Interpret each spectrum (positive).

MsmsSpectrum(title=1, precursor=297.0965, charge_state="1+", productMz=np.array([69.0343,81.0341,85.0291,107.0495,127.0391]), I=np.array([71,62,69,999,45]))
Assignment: The ion is C14H17O7+. Collision energy 27.5.
Assigned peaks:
  69.0343 = C4H5O+
  81.0341 = C5H5O+
  85.0291 = C4H5O2+
  107.0495 = C7H7O+
  127.0391 = C6H7O3+

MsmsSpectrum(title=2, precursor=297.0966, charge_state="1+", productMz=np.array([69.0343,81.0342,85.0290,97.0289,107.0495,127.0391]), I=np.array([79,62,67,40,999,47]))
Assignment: The ion is C14H17O7+. Collision energy 27.5.
Assigned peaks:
  69.0343 = C4H5O+
  81.0342 = C5H5O+
  85.0290 = C4H5O2+
  97.0289 = C5H5O2+
  107.0495 = C7H7O+
  127.0391 = C6H7O3+

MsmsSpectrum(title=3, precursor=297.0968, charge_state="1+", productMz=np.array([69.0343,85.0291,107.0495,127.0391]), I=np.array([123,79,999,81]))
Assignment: The ion is C14H17O7+. Collision energy 27.5.
Assigned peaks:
  69.0343 = C4H5O+
  85.0291 = C4H5O2+
  107.0495 = C7H7O+
  127.0391 = C6H7O3+

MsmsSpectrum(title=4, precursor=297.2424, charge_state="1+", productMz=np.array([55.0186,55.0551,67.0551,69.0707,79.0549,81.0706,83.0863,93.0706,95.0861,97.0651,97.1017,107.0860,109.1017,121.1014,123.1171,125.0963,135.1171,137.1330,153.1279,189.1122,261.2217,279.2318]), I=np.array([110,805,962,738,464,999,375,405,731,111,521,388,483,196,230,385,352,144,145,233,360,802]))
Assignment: The ion is C18H33O3+. Collision energy 27.5.
Assigned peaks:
  55.0186 = C3H3O+
  55.0551 = C4H7+
  67.0551 = C5H7+
  69.0707 = C5H9+
  79.0549 = C6H7+
  81.0706 = C6H9+
  83.0863 = C6H11+
  93.0706 = C7H9+
  95.0861 = C7H11+
  97.0651 = C6H9O+
  97.1017 = C7H13+
  107.0860 = C8H11+
  109.1017 = C8H13+
  121.1014 = C9H13+
  123.1171 = C9H15+
  125.0963 = C8H13O+
  135.1171 = C10H15+
  137.1330 = C10H17+
  153.1279 = C10H17O+
  261.2217 = C18H29O+ (2 H2O lost)
  279.2318 = C18H31O2+ (H2O lost)

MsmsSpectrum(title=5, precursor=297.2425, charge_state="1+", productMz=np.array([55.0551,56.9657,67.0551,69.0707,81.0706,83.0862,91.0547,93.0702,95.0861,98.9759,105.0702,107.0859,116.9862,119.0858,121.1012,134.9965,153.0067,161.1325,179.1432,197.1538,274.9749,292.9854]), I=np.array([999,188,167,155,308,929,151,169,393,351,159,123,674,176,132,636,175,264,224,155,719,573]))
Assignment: The ion is C18H33O3+. Collision energy 27.5.
Assigned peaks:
  55.0551 = C4H7+
  67.0551 = C5H7+
  69.0707 = C5H9+
  81.0706 = C6H9+
  83.0862 = C6H11+
  91.0547 = C7H7+
  93.0702 = C7H9+
  95.0861 = C7H11+
  105.0702 = C8H9+
  107.0859 = C8H11+
  119.0858 = C9H11+
  121.1012 = C9H13+
  161.1325 = C12H17+
  179.1432 = C12H19O+
  197.1538 = C12H21O2+

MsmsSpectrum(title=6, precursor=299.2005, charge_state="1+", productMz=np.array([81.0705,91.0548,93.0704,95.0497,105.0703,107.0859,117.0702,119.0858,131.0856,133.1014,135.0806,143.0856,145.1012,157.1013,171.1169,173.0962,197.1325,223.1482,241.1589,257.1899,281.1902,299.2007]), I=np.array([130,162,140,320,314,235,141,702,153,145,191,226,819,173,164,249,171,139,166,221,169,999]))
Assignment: The ion is C20H27O2+. Collision energy 27.5.
Assigned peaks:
  81.0705 = C6H9+
  91.0548 = C7H7+
  93.0704 = C7H9+
  95.0497 = C6H7O+
  105.0703 = C8H9+
  107.0859 = C8H11+
  117.0702 = C9H9+
  119.0858 = C9H11+
  131.0856 = C10H11+
  133.1014 = C10H13+
  135.0806 = C9H11O+
  143.0856 = C11H11+
  145.1012 = C11H13+
  157.1013 = C12H13+
  171.1169 = C13H15+
  173.0962 = C12H13O+
  197.1325 = C15H17+
  223.1482 = C17H19+ (C3H8O2 lost)
  241.1589 = C17H21O+ (C3H6O lost)
  257.1899 = C18H25O+ (C2H2O lost)
  281.1902 = C20H25O+ (H2O lost)
  299.2007 = precursor

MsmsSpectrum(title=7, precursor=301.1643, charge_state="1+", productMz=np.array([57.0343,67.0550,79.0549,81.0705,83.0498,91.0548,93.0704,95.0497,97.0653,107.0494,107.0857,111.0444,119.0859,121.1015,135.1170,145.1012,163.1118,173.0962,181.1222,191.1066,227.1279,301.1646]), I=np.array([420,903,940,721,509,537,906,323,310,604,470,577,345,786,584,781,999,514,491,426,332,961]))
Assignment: The ion is C15H25O6+. Collision energy 27.5.
Assigned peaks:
  57.0343 = C3H5O+
  67.0550 = C5H7+
  79.0549 = C6H7+
  81.0705 = C6H9+
  83.0498 = C5H7O+
  91.0548 = C7H7+
  93.0704 = C7H9+
  95.0497 = C6H7O+
  97.0653 = C6H9O+
  107.0494 = C7H7O+
  107.0857 = C8H11+
  111.0444 = C6H7O2+
  119.0859 = C9H11+
  121.1015 = C9H13+
  135.1170 = C10H15+
  145.1012 = C11H13+
  163.1118 = C11H15O+
  173.0962 = C12H13O+
  181.1222 = C11H17O2+
  191.1066 = C12H15O2+
  227.1279 = C12H19O4+ (C3H6O2 lost)
  301.1646 = precursor

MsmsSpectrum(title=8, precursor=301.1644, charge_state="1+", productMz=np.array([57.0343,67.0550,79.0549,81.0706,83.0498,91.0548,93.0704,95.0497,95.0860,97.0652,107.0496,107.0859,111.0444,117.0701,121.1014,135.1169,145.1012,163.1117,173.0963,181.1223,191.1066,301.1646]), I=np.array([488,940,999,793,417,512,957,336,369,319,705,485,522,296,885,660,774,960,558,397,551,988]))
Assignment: The ion is C15H25O6+. Collision energy 27.5.
Assigned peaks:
  57.0343 = C3H5O+
  67.0550 = C5H7+
  79.0549 = C6H7+
  81.0706 = C6H9+
  83.0498 = C5H7O+
  91.0548 = C7H7+
  93.0704 = C7H9+
  95.0497 = C6H7O+
  95.0860 = C7H11+
  97.0652 = C6H9O+
  107.0496 = C7H7O+
  107.0859 = C8H11+
  111.0444 = C6H7O2+
  117.0701 = C9H9+
  121.1014 = C9H13+
  135.1169 = C10H15+
  145.1012 = C11H13+
  163.1117 = C11H15O+
  173.0963 = C12H13O+
  181.1223 = C11H17O2+
  191.1066 = C12H15O2+
  301.1646 = precursor

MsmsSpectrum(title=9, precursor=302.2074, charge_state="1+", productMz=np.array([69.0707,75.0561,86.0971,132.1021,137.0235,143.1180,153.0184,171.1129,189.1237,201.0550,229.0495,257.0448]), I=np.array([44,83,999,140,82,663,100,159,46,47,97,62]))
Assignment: Likely formula C14H27N3O4 ([M+H]+, ion C14H28N3O4+). Collision energy 27.5.
Assigned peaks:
  69.0707 = C5H9+
  75.0561 = C2H7N2O+
  86.0971 = C5H12N+
  132.1021 = C6H14NO2+
  137.0235 = C7H5O3+
  143.1180 = C7H15N2O+
  153.0184 = C7H5O4+
  171.1129 = C8H15N2O2+
  189.1237 = C8H17N2O3+
Possible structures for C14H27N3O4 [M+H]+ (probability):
  Gly-Ile-Ile, CCC(C)C(NC(=O)C(NC(=O)CN)C(C)CC)C(=O)O (0.17)
  Gly-Leu-Ile, CCC(C)C(NC(=O)C(CC(C)C)NC(=O)CN)C(=O)O (0.05)
  Gly-Ile-Leu, CCC(C)C(NC(=O)CN)C(=O)NC(CC(C)C)C(=O)O (0.04)
  something else (0.74)

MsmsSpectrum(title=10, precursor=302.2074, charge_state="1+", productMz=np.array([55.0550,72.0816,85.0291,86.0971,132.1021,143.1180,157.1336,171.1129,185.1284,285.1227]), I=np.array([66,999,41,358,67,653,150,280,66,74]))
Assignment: Likely formula C14H27N3O4 ([M+H]+, ion C14H28N3O4+). Collision energy 27.5.
Assigned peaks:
  55.0550 = C4H7+
  72.0816 = C4H10N+
  85.0291 = C4H5O2+
  86.0971 = C5H12N+
  132.1021 = C6H14NO2+
  143.1180 = C7H15N2O+
  157.1336 = C8H17N2O+
  171.1129 = C8H15N2O2+
  185.1284 = C9H17N2O2+
Possible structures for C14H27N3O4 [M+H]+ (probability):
  Ala-Val-Ile, CCC(C)C(NC(=O)C(NC(=O)C(C)N)C(C)C)C(=O)O (0.17)
  Ala-Val-Leu, CC(C)CC(NC(=O)C(NC(=O)C(C)N)C(C)C)C(=O)O (0.12)
  something else (0.71)

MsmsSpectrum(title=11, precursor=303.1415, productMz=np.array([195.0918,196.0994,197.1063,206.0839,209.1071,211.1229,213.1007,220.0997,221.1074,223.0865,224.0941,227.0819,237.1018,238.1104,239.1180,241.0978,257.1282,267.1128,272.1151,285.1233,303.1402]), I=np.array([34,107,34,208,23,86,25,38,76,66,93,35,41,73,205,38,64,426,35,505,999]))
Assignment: Unknown. Collision energy 27.5.

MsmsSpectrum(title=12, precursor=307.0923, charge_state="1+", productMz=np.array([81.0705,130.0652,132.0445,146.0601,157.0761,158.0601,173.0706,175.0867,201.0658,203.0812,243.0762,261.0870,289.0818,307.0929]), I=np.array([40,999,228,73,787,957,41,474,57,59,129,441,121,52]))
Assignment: Likely formula C14H14N2O6 ([M+H]+, ion C14H15N2O6+). Collision energy 27.5.
Assigned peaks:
  81.0705 = C6H9+
  130.0652 = C9H8N+
  132.0445 = C8H6NO+
  146.0601 = C9H8NO+
  157.0761 = C10H9N2+
  158.0601 = C10H8NO+
  173.0706 = C10H9N2O+
  175.0867 = C10H11N2O+
  201.0658 = C11H9N2O2+
  203.0812 = C11H11N2O2+
  243.0762 = C13H11N2O3+ (CH2O2 + H2O lost)
  261.0870 = C13H13N2O4+ (CH2O2 lost)
  289.0818 = C14H13N2O5+ (H2O lost)
  307.0929 = precursor

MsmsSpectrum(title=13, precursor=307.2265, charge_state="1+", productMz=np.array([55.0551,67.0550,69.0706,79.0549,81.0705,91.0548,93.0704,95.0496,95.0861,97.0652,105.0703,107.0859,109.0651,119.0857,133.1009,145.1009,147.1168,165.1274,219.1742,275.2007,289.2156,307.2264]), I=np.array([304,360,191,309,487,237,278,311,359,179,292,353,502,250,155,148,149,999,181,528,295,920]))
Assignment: The ion is C19H31O3+. Collision energy 27.5.
Assigned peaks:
  55.0551 = C4H7+
  67.0550 = C5H7+
  69.0706 = C5H9+
  79.0549 = C6H7+
  81.0705 = C6H9+
  91.0548 = C7H7+
  93.0704 = C7H9+
  95.0496 = C6H7O+
  95.0861 = C7H11+
  97.0652 = C6H9O+
  105.0703 = C8H9+
  107.0859 = C8H11+
  109.0651 = C7H9O+
  119.0857 = C9H11+
  133.1009 = C10H13+
  145.1009 = C11H13+
  147.1168 = C11H15+
  165.1274 = C11H17O+
  219.1742 = C15H23O+ (C4H8O2 lost)
  275.2007 = C18H27O2+ (CH4O lost)
  307.2264 = precursor
Possible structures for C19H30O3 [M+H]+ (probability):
  9-(3-methyl-5-pentylfuran-2-yl)non-8-enoic acid, CCCCCc1cc(C)c(C=CCCCCCCC(=O)O)o1 (0.17)
  something else (0.83)

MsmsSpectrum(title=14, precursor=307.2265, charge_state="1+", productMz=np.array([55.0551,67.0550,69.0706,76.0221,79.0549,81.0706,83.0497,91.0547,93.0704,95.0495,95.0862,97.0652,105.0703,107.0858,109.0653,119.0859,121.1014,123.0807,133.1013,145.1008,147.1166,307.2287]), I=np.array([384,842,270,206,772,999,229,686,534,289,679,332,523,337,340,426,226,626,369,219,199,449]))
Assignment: The ion is C19H31O3+. Collision energy 27.5.
Assigned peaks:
  55.0551 = C4H7+
  67.0550 = C5H7+
  69.0706 = C5H9+
  79.0549 = C6H7+
  81.0706 = C6H9+
  83.0497 = C5H7O+
  91.0547 = C7H7+
  93.0704 = C7H9+
  95.0495 = C6H7O+
  95.0862 = C7H11+
  97.0652 = C6H9O+
  105.0703 = C8H9+
  107.0858 = C8H11+
  109.0653 = C7H9O+
  119.0859 = C9H11+
  121.1014 = C9H13+
  123.0807 = C8H11O+
  133.1013 = C10H13+
  145.1008 = C11H13+
  147.1166 = C11H15+
  307.2287 = precursor

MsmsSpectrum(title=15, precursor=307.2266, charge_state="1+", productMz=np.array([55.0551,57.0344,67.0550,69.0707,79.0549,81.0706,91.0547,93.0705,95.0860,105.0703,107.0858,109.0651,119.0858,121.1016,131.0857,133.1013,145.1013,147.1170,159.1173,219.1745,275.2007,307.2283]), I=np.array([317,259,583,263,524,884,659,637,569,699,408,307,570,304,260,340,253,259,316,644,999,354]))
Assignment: The ion is C19H31O3+. Collision energy 27.5.
Assigned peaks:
  55.0551 = C4H7+
  57.0344 = C3H5O+
  67.0550 = C5H7+
  69.0707 = C5H9+
  79.0549 = C6H7+
  81.0706 = C6H9+
  91.0547 = C7H7+
  93.0705 = C7H9+
  95.0860 = C7H11+
  105.0703 = C8H9+
  107.0858 = C8H11+
  109.0651 = C7H9O+
  119.0858 = C9H11+
  121.1016 = C9H13+
  131.0857 = C10H11+
  133.1013 = C10H13+
  145.1013 = C11H13+
  147.1170 = C11H15+
  159.1173 = C12H15+
  219.1745 = C15H23O+ (C4H8O2 lost)
  275.2007 = C18H27O2+ (CH4O lost)
  307.2283 = precursor
Possible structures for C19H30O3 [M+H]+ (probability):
  CCC=CCC1C(=O)C=CC1CCCCCCCC(=O)OC (0.10)
  something else (0.90)

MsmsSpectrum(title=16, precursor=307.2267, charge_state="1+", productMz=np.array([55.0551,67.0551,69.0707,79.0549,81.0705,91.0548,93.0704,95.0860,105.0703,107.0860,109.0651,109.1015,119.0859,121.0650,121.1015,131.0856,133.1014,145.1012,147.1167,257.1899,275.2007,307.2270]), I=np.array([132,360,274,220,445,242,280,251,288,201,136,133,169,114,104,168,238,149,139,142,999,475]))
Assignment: The ion is C19H31O3+. Collision energy 27.5.
Assigned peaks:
  55.0551 = C4H7+
  67.0551 = C5H7+
  69.0707 = C5H9+
  79.0549 = C6H7+
  81.0705 = C6H9+
  91.0548 = C7H7+
  93.0704 = C7H9+
  95.0860 = C7H11+
  105.0703 = C8H9+
  107.0860 = C8H11+
  109.0651 = C7H9O+
  109.1015 = C8H13+
  119.0859 = C9H11+
  121.0650 = C8H9O+
  121.1015 = C9H13+
  131.0856 = C10H11+
  133.1014 = C10H13+
  145.1012 = C11H13+
  147.1167 = C11H15+
  257.1899 = C18H25O+ (CH6O2 lost)
  275.2007 = C18H27O2+ (CH4O lost)
  307.2270 = precursor

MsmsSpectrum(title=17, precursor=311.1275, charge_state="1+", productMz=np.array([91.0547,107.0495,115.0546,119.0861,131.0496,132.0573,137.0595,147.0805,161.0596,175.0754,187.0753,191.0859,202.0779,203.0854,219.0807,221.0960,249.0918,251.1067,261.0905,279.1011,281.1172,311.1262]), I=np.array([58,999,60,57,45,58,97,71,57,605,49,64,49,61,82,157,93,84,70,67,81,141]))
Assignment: The ion is C19H19O4+. Collision energy 27.5.
Assigned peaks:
  91.0547 = C7H7+
  107.0495 = C7H7O+
  115.0546 = C9H7+
  119.0861 = C9H11+
  131.0496 = C9H7O+
  137.0595 = C8H9O2+
  147.0805 = C10H11O+
  161.0596 = C10H9O2+
  175.0754 = C11H11O2+
  187.0753 = C12H11O2+
  191.0859 = C15H11+
  203.0854 = C16H11+
  219.0807 = C16H11O+ (C3H8O3 lost)
  221.0960 = C16H13O+ (C3H6O3 lost)
  249.0918 = C17H13O2+ (C2H6O2 lost)
  251.1067 = C17H15O2+ (C2H4O2 lost)
  281.1172 = C18H17O3+ (CH2O lost)
  311.1262 = precursor

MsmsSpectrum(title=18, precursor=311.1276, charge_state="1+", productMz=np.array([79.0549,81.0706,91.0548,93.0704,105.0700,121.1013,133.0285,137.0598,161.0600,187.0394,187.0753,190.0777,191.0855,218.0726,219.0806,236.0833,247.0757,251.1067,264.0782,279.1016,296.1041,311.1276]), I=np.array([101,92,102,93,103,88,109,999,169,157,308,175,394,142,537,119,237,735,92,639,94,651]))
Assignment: The ion is C19H19O4+. Collision energy 27.5.
Assigned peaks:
  79.0549 = C6H7+
  81.0706 = C6H9+
  91.0548 = C7H7+
  93.0704 = C7H9+
  105.0700 = C8H9+
  121.1013 = C9H13+
  133.0285 = C8H5O2+
  137.0598 = C8H9O2+
  161.0600 = C10H9O2+
  187.0394 = C11H7O3+
  187.0753 = C12H11O2+
  190.0777 = C15H10+•
  191.0855 = C15H11+
  218.0726 = C16H10O+•
  219.0806 = C16H11O+ (C3H8O3 lost)
  236.0833 = C16H12O2+•
  247.0757 = C17H11O2+ (C2H8O2 lost)
  251.1067 = C17H15O2+ (C2H4O2 lost)
  279.1016 = C18H15O3+ (CH4O lost)
  311.1276 = precursor

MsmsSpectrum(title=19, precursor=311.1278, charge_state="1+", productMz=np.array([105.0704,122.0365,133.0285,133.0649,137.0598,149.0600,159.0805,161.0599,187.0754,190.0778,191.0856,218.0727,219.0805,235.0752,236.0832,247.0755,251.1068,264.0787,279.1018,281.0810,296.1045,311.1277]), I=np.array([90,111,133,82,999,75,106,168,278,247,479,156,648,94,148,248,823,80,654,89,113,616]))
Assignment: The ion is C19H19O4+. Collision energy 27.5.
Assigned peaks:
  105.0704 = C8H9+
  122.0365 = C7H6O2+•
  133.0285 = C8H5O2+
  133.0649 = C9H9O+
  137.0598 = C8H9O2+
  149.0600 = C9H9O2+
  159.0805 = C11H11O+
  161.0599 = C10H9O2+
  187.0754 = C12H11O2+
  190.0778 = C15H10+•
  191.0856 = C15H11+
  218.0727 = C16H10O+•
  219.0805 = C16H11O+ (C3H8O3 lost)
  235.0752 = C16H11O2+ (C3H8O2 lost)
  236.0832 = C16H12O2+•
  247.0755 = C17H11O2+ (C2H8O2 lost)
  251.1068 = C17H15O2+ (C2H4O2 lost)
  279.1018 = C18H15O3+ (CH4O lost)
  281.0810 = C17H13O4+ (C2H6 lost)
  296.1045 = C18H16O4+•
  311.1277 = precursor

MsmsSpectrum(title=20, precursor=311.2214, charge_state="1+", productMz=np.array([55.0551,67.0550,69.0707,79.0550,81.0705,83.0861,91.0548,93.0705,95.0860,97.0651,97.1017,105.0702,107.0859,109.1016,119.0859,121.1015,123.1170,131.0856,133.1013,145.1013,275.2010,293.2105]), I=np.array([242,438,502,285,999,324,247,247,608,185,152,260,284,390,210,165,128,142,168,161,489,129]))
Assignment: The ion is C18H31O4+. Collision energy 27.5.
Assigned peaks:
  55.0551 = C4H7+
  67.0550 = C5H7+
  69.0707 = C5H9+
  79.0550 = C6H7+
  81.0705 = C6H9+
  83.0861 = C6H11+
  91.0548 = C7H7+
  93.0705 = C7H9+
  95.0860 = C7H11+
  97.0651 = C6H9O+
  97.1017 = C7H13+
  105.0702 = C8H9+
  107.0859 = C8H11+
  109.1016 = C8H13+
  119.0859 = C9H11+
  121.1015 = C9H13+
  123.1170 = C9H15+
  131.0856 = C10H11+
  133.1013 = C10H13+
  145.1013 = C11H13+
  275.2010 = C18H27O2+ (2 H2O lost)

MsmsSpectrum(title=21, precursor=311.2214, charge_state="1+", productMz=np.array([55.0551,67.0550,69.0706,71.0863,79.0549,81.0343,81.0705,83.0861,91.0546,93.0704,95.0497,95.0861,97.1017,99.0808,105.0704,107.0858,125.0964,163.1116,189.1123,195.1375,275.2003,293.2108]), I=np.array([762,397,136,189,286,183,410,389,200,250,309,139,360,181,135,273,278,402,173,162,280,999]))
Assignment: The ion is C18H31O4+. Collision energy 27.5.
Assigned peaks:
  55.0551 = C4H7+
  67.0550 = C5H7+
  69.0706 = C5H9+
  71.0863 = C5H11+
  79.0549 = C6H7+
  81.0343 = C5H5O+
  81.0705 = C6H9+
  83.0861 = C6H11+
  91.0546 = C7H7+
  93.0704 = C7H9+
  95.0497 = C6H7O+
  95.0861 = C7H11+
  97.1017 = C7H13+
  99.0808 = C6H11O+
  105.0704 = C8H9+
  107.0858 = C8H11+
  125.0964 = C8H13O+
  163.1116 = C11H15O+
  189.1123 = C9H17O4+
  195.1375 = C12H19O2+
  275.2003 = C18H27O2+ (2 H2O lost)
  293.2108 = C18H29O3+ (H2O lost)

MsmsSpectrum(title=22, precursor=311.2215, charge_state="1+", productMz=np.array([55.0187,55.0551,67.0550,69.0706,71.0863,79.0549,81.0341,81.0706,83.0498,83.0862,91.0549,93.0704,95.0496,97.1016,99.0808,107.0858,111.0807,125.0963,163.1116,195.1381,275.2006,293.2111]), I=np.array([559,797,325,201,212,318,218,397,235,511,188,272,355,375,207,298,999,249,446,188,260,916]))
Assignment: The ion is C18H31O4+. Collision energy 27.5.
Assigned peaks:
  55.0187 = C3H3O+
  55.0551 = C4H7+
  67.0550 = C5H7+
  69.0706 = C5H9+
  71.0863 = C5H11+
  79.0549 = C6H7+
  81.0341 = C5H5O+
  81.0706 = C6H9+
  83.0498 = C5H7O+
  83.0862 = C6H11+
  91.0549 = C7H7+
  93.0704 = C7H9+
  95.0496 = C6H7O+
  97.1016 = C7H13+
  99.0808 = C6H11O+
  107.0858 = C8H11+
  111.0807 = C7H11O+
  125.0963 = C8H13O+
  163.1116 = C11H15O+
  195.1381 = C12H19O2+
  275.2006 = C18H27O2+ (2 H2O lost)
  293.2111 = C18H29O3+ (H2O lost)

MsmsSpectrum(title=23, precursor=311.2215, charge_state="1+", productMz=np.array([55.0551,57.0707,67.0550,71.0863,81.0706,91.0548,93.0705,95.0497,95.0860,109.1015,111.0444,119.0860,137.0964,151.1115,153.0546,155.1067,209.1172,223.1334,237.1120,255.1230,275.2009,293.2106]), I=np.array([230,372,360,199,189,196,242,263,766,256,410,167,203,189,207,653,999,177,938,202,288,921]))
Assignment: The ion is C18H31O4+. Collision energy 27.5.
Assigned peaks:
  55.0551 = C4H7+
  57.0707 = C4H9+
  67.0550 = C5H7+
  71.0863 = C5H11+
  81.0706 = C6H9+
  91.0548 = C7H7+
  93.0705 = C7H9+
  95.0497 = C6H7O+
  95.0860 = C7H11+
  109.1015 = C8H13+
  111.0444 = C6H7O2+
  119.0860 = C9H11+
  137.0964 = C9H13O+
  151.1115 = C10H15O+
  153.0546 = C8H9O3+
  155.1067 = C9H15O2+
  209.1172 = C12H17O3+
  223.1334 = C13H19O3+ (C5H12O lost)
  275.2009 = C18H27O2+ (2 H2O lost)

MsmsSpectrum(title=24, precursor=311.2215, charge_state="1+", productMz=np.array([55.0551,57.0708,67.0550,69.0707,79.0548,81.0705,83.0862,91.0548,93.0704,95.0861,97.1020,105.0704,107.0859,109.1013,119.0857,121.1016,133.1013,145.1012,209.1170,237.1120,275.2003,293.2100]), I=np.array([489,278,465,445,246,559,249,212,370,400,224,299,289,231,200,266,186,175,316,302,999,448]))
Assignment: The ion is C18H31O4+. Likely class: Fatty Acyls. Collision energy 27.5.
Assigned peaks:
  55.0551 = C4H7+
  57.0708 = C4H9+
  67.0550 = C5H7+
  69.0707 = C5H9+
  79.0548 = C6H7+
  81.0705 = C6H9+
  83.0862 = C6H11+
  91.0548 = C7H7+
  93.0704 = C7H9+
  95.0861 = C7H11+
  97.1020 = C7H13+
  105.0704 = C8H9+
  107.0859 = C8H11+
  109.1013 = C8H13+
  119.0857 = C9H11+
  121.1016 = C9H13+
  133.1013 = C10H13+
  145.1012 = C11H13+
  209.1170 = C12H17O3+
  275.2003 = C18H27O2+ (2 H2O lost)

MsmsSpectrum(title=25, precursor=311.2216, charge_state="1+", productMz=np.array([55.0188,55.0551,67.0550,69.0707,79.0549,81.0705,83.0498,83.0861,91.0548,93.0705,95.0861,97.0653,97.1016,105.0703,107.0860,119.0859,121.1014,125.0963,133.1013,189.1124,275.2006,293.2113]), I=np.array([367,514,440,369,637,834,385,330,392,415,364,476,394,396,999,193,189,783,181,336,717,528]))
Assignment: The ion is C18H31O4+. Likely class: Fatty Acyls. Collision energy 27.5.
Assigned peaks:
  55.0188 = C3H3O+
  55.0551 = C4H7+
  67.0550 = C5H7+
  69.0707 = C5H9+
  79.0549 = C6H7+
  81.0705 = C6H9+
  83.0498 = C5H7O+
  83.0861 = C6H11+
  91.0548 = C7H7+
  93.0705 = C7H9+
  95.0861 = C7H11+
  97.0653 = C6H9O+
  97.1016 = C7H13+
  105.0703 = C8H9+
  107.0860 = C8H11+
  119.0859 = C9H11+
  121.1014 = C9H13+
  125.0963 = C8H13O+
  133.1013 = C10H13+
  189.1124 = C9H17O4+
  275.2006 = C18H27O2+ (2 H2O lost)
  293.2113 = C18H29O3+ (H2O lost)

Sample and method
Species named by the depositors: Taraxacum mongolicum
MS platform: Q Exactive
Study: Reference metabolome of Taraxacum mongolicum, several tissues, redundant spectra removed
